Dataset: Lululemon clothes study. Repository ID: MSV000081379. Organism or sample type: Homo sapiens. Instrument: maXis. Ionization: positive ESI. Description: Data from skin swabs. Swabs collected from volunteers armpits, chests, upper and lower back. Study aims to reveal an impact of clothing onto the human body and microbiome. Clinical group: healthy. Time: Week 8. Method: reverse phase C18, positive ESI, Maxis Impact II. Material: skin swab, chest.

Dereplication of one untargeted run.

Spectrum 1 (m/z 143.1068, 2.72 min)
(79.055 : 11) C6H7+ loss of C2H8O2,(81.071 : 8) C6H9+ loss of C2H6O2,(83.086 : 44) C6H11+ loss of C2H4O2,(85.063 : 10) C5H9O+ loss of C3H6O,(97.065 : 15) C6H9O+ loss of C2H6O,(97.102 : 51) C7H13+ loss of CH2O2,(98.108 : 16),(107.086 : 11) C8H11+ loss of 2 H2O,(108.090 : 10),(109.063 : 10) C7H9O+ loss of CH6O,(115.075 : 11) C6H11O2+ loss of C2H4,(125.061 : 15),(125.096 : 100) C8H13O+ loss of H2O,(126.099 : 25),(127.123 : 9),(143.106 : 69) precursor
-> The ion is C8H15O2+.

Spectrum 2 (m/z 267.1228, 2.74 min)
(93.068 : 3),(129.068 : 5) C10H9+ loss of C4H10O5,(157.068 : 5),(159.079 : 8) C11H11O+ loss of C3H8O4,(161.095 : 4) C11H13O+ loss of C3H6O4,(169.059 : 3),(170.073 : 5),(171.080 : 10) C12H11O+ loss of C2H8O4,(171.127 : 3),(186.075 : 4),(187.075 : 11) C12H11O2+ loss of C2H8O3,(188.081 : 5),(189.092 : 11) C12H13O2+ loss of C2H6O3,(191.072 : 5) C11H11O3+ loss of C3H8O2,(197.122 : 3),(203.073 : 5) C12H11O3+ loss of C2H8O2,(204.077 : 7),(218.093 : 5),(221.113 : 4),(231.105 : 8),(234.088 : 4),(237.110 : 4) C13H17O4+ loss of CH2O,(249.113 : 100) C14H17O4+ loss of H2O,(249.234 : 4),(250.116 : 21),(251.119 : 3),(265.140 : 5),(267.121 : 4) precursor
-> The ion is C14H19O5+.

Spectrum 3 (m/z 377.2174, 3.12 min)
(93.071 : 2),(97.102 : 4) C7H13+,(107.087 : 6) C8H11+,(125.096 : 14) C8H13O+,(135.082 : 5) C9H11O+,(140.113 : 2),(148.049 : 2),(153.089 : 3),(171.073 : 2),(171.101 : 31) C9H15O3+,(172.108 : 3),(173.109 : 2),(181.054 : 4),(189.112 : 100) C9H17O4+ loss of C9H16O4,(190.115 : 10),(191.065 : 2),(191.118 : 5),(201.129 : 2),(208.071 : 2),(209.155 : 2),(226.070 : 2),(230.134 : 2),(237.107 : 2),(247.137 : 2),(248.136 : 5),(306.103 : 2),(346.181 : 2)
-> The ion is C18H33O8+. Likely class: Fatty Acyls.

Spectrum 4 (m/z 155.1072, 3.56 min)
(78.051 : 2),(85.026 : 4),(91.054 : 5) C7H7+ loss of C2H8O2,(93.070 : 8) C7H9+ loss of C2H6O2,(95.047 : 3) C6H7O+ loss of C3H8O,(95.086 : 20) C7H11+ loss of C2H4O2,(95.117 : 2),(96.048 : 2),(96.091 : 4),(99.045 : 2) C5H7O2+ loss of C4H8,(99.081 : 9) C6H11O+ loss of C3H4O,(100.049 : 2),(101.059 : 2) C5H9O2+ loss of C4H6,(102.065 : 1),(109.075 : 2),(109.102 : 21) C8H13+ loss of CH2O2,(109.138 : 2),(110.104 : 3),(111.084 : 2),(113.061 : 5) C6H9O2+ loss of C3H6,(113.096 : 2) C7H13O+ loss of C2H2O,(113.965 : 2),(116.989 : 2),(119.084 : 9) C9H11+ loss of 2 H2O,(127.113 : 2) C8H15O+ loss of CO,(137.096 : 13) C9H13O+ loss of H2O,(138.090 : 2),(155.107 : 100) precursor
-> The ion is C9H15O2+.

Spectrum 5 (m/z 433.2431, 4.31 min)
(97.100 : 17) C7H13+,(117.069 : 9) C9H9+,(119.092 : 9),(125.096 : 35) C8H13O+,(126.100 : 8),(137.064 : 7),(139.168 : 9),(143.107 : 11) C8H15O2+,(157.088 : 9),(171.104 : 20) C9H15O3+,(172.107 : 10),(189.111 : 27) C9H17O4+,(201.149 : 8) C11H21O3+,(203.123 : 8),(227.099 : 9),(227.129 : 95) C12H19O4+,(245.139 : 78) C12H21O5+ loss of C9H16O4,(246.117 : 9),(246.140 : 9),(267.138 : 9),(291.132 : 8),(397.223 : 33) C21H33O7+ loss of 2 H2O,(398.220 : 9),(399.212 : 8),(415.234 : 100) C21H35O8+ loss of H2O,(416.237 : 19),(418.246 : 8),(433.243 : 17)
-> Best ion formula, uncertain: C21H37O9+.

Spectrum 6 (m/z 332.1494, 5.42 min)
(105.033 : 12) C7H5O+ benzoyl,(149.060 : 100) C9H9O2+ (piece *CCOC(=O)c1ccccc1),(150.063 : 12),(151.066 : 4),(285.068 : 2),(316.127 : 3)
-> Diethylene glycol dibenzoate, O=C(OCCOCCOC(=O)c1ccccc1)c1ccccc1; C18H18O5, [M+NH4]+. No standard was run. Likely class: Benzene and substituted derivatives.
Ranked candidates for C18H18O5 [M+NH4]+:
- Diethylene glycol dibenzoate, O=C(OCCOCCOC(=O)c1ccccc1)c1ccccc1 (0.95)
- none of these (0.05)

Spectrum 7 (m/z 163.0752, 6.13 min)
(91.054 : 15) C7H7+ loss of C3H4O2,(105.035 : 35) C7H5O+ loss of C3H6O,(106.040 : 12),(145.079 : 13),(163.075 : 100) precursor
-> The ion is C10H11O2+. May be an in-source fragment.
